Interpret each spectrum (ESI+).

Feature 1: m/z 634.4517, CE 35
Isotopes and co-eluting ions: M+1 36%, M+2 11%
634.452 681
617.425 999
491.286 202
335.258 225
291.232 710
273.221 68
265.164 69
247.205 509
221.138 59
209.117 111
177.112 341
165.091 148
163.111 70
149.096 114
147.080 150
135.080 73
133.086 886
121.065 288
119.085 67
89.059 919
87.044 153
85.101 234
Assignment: C33H60O10, [M+NH4]+: Nonoxynol-9 or an isomer (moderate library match). CCCCCCCCCc1ccc(OCCOCCOCCOCCOCCOCCOCCOCCOCCO)cc1. Retention 131 s.

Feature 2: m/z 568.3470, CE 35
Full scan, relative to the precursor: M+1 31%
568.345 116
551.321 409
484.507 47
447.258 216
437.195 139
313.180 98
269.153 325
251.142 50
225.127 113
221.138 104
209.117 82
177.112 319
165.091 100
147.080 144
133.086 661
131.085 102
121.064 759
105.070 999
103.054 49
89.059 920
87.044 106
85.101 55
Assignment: C30H50NO9+; most likely C30H46O9 as [M+NH4]+. No structure assigned. Estimated probability 0.87. Retention 110 s.
Candidates for C30H46O9 [M+NH4]+, with the chance of each: CC(c1ccccc1)c1ccc(OCCOCCOCCOCCOCCOCCOCCOCCO)cc1 (in silico) (10%); something else (90%)

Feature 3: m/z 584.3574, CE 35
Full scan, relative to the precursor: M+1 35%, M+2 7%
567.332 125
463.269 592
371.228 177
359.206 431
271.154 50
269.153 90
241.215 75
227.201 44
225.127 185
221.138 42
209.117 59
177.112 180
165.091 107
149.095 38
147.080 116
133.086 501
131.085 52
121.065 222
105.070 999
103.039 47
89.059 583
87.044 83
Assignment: Level 4: C34H50NO7+. Retention 123 s.

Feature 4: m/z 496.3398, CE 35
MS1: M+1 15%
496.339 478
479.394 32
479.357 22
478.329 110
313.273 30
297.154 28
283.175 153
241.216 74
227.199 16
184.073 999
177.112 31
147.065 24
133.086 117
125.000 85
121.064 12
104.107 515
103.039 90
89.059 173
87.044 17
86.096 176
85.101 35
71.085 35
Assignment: [M+H]+ of LPC 16:0, C24H50NO7P (rule-based lipid annotation). Retention 144 s.

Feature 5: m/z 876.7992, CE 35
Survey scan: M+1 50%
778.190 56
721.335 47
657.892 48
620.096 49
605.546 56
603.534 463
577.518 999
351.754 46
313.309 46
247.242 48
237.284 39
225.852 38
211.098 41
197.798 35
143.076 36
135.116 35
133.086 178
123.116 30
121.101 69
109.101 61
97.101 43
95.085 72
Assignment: Level 3: TG 52:2 | C55H102O6 | [M+NH4]+. Only the total of carbons and double bonds is known. Retention 188 s.

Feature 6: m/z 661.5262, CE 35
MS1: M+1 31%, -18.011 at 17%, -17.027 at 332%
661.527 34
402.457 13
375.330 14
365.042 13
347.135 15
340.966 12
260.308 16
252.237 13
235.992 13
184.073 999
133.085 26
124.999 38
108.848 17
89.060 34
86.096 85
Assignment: sphingomyelin; SM 31:1;O2; C36H73N2O6P; [M+H]+. Retention 281 s.

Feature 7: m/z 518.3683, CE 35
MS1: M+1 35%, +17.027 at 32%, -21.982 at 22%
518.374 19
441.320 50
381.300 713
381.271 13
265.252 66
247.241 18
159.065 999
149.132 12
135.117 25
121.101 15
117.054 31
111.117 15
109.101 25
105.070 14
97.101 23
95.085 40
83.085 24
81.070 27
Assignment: C27H52NO8+; most likely C27H48O8 as [M+NH4]+. No structure assigned. Estimated probability 1.00. Retention 158 s.
Candidates for C27H48O8 [M+NH4]+, with the chance of each: 2,3-diacetyloxypropyl 12-acetyloxyoctadecanoate, CCCCCCC(CCCCCCCCCCC(=O)OCC(COC(C)=O)OC(C)=O)OC(C)=O (45%); 1,3-diacetyloxypropan-2-yl 12-acetyloxyoctadecanoate, CCCCCCC(CCCCCCCCCCC(=O)OC(COC(C)=O)COC(C)=O)OC(C)=O (7%); CCCCCCCC(CCCCCCCCCC(=O)OCC(COC(C)=O)OC(C)=O)OC(C)=O (6%); 2,3-diacetyloxypropyl 9-acetyloxyoctadecanoate, CCCCCCCCCC(CCCCCCCC(=O)OCC(COC(C)=O)OC(C)=O)OC(C)=O (4%); 1,3-diacetyloxypropan-2-yl 10-acetyloxyoctadecanoate, CCCCCCCCC(CCCCCCCCC(=O)OC(COC(C)=O)COC(C)=O)OC(C)=O (3%); something else (35%)

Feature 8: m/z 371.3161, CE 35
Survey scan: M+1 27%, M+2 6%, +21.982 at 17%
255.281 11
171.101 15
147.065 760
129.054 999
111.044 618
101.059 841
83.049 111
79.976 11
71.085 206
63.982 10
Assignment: Level 2: Di(2-ethylhexyl) adipate | C22H42O4 | [M+H]+ | CCCCC(CC)COC(=O)CCCCC(=O)OCC(CC)CCCC. Compound class: Lipids and lipid-like molecules / Fatty Acyls. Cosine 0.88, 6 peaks. Retention 228 s.

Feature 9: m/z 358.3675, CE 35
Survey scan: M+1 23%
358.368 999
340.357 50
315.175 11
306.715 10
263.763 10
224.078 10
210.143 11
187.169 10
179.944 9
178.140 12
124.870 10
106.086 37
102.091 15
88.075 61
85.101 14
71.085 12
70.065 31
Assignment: The ion is C22H48NO2+. Estimated probability 1.00. Retention 170 s.

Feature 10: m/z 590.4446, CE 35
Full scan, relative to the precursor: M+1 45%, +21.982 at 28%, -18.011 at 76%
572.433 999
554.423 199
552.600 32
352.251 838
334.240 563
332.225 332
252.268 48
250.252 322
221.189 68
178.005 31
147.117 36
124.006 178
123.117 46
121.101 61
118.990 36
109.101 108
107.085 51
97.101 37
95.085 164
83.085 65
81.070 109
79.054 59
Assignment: C32H64NO6S+; most likely C32H63NO6S as [M+H]+. No structure assigned. Class: Fatty Acyls. Estimated probability 0.96. Retention 217 s.
Candidates for C32H63NO6S [M+H]+, with the chance of each: CC(C)CCCCCCCCCCCC(O)C(CS(=O)(=O)O)NC(=O)C(=O)CCCCCCCCCCC(C)C (19%); CCCCCC=CCCCCCCC(O)C(=O)NC(CS(=O)(=O)O)C(O)CCCCCCCCCCCCCC (9%); something else (72%)

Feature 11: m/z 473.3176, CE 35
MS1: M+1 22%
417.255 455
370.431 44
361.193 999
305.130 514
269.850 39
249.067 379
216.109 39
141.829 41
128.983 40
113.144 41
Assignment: C29H46O3P+; most likely C29H45O3P as [M+H]+. No structure assigned. Class: Benzene and substituted derivatives. Estimated probability 0.91. Retention 239 s.
Candidates for C29H45O3P [M+H]+, with the chance of each: CC(C)(C)c1ccc(OP(C)(=O)Oc2ccc(C(C)(C)C)cc2C(C)(C)C)c(C(C)(C)C)c1 (25%); bis(2,4-ditert-butylphenyl) methyl phosphite, COP(Oc1ccc(C(C)(C)C)cc1C(C)(C)C)Oc1ccc(C(C)(C)C)cc1C(C)(C)C (14%); Cc1cc(C(C)(C)C)c(OP(O)Oc2ccc(C(C)(C)C)cc2C(C)(C)C)c(C(C)(C)C)c1 (11%); something else (50%)

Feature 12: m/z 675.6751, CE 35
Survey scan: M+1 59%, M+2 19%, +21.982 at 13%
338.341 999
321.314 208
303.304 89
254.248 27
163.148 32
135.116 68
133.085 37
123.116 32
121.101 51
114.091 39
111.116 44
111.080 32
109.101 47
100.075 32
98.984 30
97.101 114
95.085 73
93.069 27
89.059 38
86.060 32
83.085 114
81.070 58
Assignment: The ion is C44H87N2O2+. Class: Fatty Acyls. Estimated probability 0.99. Retention 271 s.

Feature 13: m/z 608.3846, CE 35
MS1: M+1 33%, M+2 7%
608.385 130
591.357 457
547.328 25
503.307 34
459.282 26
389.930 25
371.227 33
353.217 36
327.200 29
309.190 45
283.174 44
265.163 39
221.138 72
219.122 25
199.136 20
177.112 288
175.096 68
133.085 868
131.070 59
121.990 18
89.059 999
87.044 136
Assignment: Formula C26H54O14, ion [M+NH4]+. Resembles HO-PEG13-OH (C(COCCOCCOCCOCCOCCOCCOCCOCCO)OCCOCCOCCOCCO) but not peak for peak; possibly an isomer. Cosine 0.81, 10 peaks. Retention 97 s.

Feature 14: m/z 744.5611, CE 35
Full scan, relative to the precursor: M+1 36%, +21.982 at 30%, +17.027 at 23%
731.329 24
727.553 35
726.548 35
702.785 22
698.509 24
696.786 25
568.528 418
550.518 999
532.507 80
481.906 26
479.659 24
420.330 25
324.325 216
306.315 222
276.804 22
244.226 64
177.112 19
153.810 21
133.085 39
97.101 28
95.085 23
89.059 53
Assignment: C41H78NO10+; most likely C41H77NO10 as [M+H]+. No structure assigned. Class: Sphingolipids. Estimated probability 0.90. Retention 298 s.
Candidates for C41H77NO10 [M+H]+, with the chance of each: CCCCCCCCCCCCC(O)C(=O)NC(COC1OC(C(=O)O)C(O)C(O)C1O)C(O)CCCCCCCCCC1CC1CCCCCC (50%); something else (50%)

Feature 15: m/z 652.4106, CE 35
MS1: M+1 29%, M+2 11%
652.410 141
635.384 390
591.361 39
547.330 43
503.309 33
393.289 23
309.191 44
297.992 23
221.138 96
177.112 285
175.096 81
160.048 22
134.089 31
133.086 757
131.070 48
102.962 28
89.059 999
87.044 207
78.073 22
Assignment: Level 3: C28H58O15 | [M+NH4]+ | HO-PEG14-OH or isomer | OCCOCCOCCOCCOCCOCCOCCOCCOCCOCCOCCOCCOCCOCCO. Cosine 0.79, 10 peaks. Retention 96 s.

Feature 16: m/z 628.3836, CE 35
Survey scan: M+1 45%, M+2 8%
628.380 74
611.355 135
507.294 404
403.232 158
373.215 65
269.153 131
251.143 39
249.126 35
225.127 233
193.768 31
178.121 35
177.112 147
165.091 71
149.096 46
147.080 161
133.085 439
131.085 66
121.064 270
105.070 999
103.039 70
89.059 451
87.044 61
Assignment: Best ion formula, uncertain: C36H54NO8+. Estimated probability 0.78. Retention 121 s.

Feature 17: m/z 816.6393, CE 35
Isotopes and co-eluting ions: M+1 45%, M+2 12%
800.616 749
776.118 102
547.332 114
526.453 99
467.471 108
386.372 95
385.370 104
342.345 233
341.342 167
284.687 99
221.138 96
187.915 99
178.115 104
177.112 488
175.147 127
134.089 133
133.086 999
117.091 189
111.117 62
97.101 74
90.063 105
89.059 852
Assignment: C42H90NO13+; most likely C42H86O13 as [M+NH4]+. No structure assigned. Estimated probability 0.96. Retention 222 s.
Candidates for C42H86O13 [M+NH4]+, with the chance of each: CCCCCCCCCCCCCCCCCCOCCOCCOCCOCCOCCOCCOCCOCCOCCOCCOCCOCCO (50%); CCCCCCCCC(CCCCCCCC)COCCOCCOCCOCCOCCOCCOCCOCCOCCOCCOCCOCCO (3%); something else (47%)

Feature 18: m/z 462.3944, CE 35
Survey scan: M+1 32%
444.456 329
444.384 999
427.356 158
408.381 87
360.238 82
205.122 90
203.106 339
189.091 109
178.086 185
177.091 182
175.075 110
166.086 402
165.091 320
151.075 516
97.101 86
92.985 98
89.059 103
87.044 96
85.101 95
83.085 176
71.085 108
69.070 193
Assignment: Best ion formula, uncertain: C29H52NO3+. Estimated probability 0.66. Retention 185 s.

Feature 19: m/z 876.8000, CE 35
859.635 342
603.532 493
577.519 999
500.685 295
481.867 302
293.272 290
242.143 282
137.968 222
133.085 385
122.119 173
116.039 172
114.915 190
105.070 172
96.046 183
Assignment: triacylglycerol; TG 52:2; C55H102O6; [M+NH4]+. Sum composition; the individual chains are not resolved. Retention 274 s.

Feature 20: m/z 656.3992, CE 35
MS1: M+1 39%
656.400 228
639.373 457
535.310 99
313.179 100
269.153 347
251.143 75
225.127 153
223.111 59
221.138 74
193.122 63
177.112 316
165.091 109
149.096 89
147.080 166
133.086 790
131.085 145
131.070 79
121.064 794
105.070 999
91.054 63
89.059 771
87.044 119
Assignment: C34H58NO11+; most likely C34H54O11 as [M+NH4]+. No structure assigned. Estimated probability 0.97. Retention 111 s.
Candidates for C34H54O11 [M+NH4]+, with the chance of each: CC(c1ccccc1)c1ccc(OCCOCCOCCOCCOCCOCCOCCOCCOCCOCCO)cc1 (in silico) (8%); CC(c1ccccc1)c1ccccc1OCCOCCOCCOCCOCCOCCOCCOCCOCCOCCO (in silico) (3%); something else (89%)

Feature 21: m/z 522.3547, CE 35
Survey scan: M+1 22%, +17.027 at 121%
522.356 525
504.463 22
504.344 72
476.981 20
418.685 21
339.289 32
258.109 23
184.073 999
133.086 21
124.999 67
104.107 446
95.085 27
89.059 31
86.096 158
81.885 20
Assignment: LPC 18:1, C26H52NO7P, [M+H]+; lysophosphatidylcholine by its class-specific fragments. Retention 146 s.

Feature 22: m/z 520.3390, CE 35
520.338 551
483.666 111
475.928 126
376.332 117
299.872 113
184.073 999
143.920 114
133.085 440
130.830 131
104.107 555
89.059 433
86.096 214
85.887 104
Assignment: Level 3: LPC 18:2 | C26H50NO7P | [M+H]+. The chain is known only by its carbons and double bonds. Retention 137 s.

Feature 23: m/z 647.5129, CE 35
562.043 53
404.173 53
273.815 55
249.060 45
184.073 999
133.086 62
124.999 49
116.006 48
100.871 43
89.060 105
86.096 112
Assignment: C35H72N2O6P+; most likely C35H71N2O6P as [M+H]+. No structure assigned. Class: Sphingolipids. Estimated probability 0.96. Retention 251 s.

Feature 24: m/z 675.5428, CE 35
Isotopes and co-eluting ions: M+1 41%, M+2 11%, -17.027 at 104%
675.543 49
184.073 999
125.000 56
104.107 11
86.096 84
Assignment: C37H76N2O6P+; most likely C37H75N2O6P as [M+H]+. No structure assigned. Estimated probability 0.96. Retention 316 s.

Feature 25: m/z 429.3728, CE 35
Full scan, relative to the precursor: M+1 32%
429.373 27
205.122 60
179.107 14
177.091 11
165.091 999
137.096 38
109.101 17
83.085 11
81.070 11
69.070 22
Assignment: The ion is C29H49O2+. Class: Prenol lipids. Estimated probability 0.99. Retention 245 s.

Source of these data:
Sample origin: Homo sapiens
Acquired on: Obitrap ID-X Tribrid
Method: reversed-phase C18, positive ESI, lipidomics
Clinical group: deceased body donor
Time: 219 days post-mortem
Material: tibial bone
Decomposition stage: Skeletonised
Title: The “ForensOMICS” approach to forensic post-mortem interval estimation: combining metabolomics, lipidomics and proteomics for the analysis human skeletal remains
